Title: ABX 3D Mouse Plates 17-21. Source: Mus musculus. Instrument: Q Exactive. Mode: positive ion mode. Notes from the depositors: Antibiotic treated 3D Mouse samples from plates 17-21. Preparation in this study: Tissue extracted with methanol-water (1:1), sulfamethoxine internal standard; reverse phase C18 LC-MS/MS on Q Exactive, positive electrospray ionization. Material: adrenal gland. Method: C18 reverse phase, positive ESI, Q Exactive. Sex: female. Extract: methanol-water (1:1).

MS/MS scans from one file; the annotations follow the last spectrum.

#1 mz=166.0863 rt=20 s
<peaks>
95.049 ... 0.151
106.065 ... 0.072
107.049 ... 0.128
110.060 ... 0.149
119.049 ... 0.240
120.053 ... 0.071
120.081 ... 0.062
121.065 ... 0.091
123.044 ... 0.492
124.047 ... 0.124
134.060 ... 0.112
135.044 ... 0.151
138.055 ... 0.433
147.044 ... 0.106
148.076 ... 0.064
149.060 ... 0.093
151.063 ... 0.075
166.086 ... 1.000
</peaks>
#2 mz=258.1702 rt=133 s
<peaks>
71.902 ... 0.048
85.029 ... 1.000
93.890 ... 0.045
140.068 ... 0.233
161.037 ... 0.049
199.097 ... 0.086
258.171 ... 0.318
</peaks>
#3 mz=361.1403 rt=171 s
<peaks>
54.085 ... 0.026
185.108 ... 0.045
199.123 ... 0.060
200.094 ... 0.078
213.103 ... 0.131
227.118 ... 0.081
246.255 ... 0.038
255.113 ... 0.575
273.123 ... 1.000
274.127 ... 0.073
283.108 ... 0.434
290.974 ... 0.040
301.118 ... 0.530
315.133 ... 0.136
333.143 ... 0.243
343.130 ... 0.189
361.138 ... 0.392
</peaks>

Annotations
1 (166.0863): Composition C9H12NO2+; not identified further.
Ranked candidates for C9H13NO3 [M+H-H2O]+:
  25% Epinephrine, CNCC(O)c1ccc(O)c(O)c1
  75% not listed
2 (258.1702): Composition C13H24NO4+; not identified further. Class: Fatty Acyls.
3 (361.1403): Ion C18H21N2O6+, likely [M+H]+ of C18H20N2O6; structure open.
Ranked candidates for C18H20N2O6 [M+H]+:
  9% CC1=C(CCC(=O)O)C(=Cc2[nH]c(C=O)c(C)c2CCC(=O)O)NC1=O (in silico)
  3% Cc1c(-c2[nH]c(C=O)c(CCC(=O)O)c2C)[nH]c(C=O)c1CCC(=O)O (in silico)
  3% Cc1c(C=O)[nH]c(-c2[nH]c(C=O)c(C)c2CCC(=O)O)c1CCC(=O)O (in silico)
  85% not listed
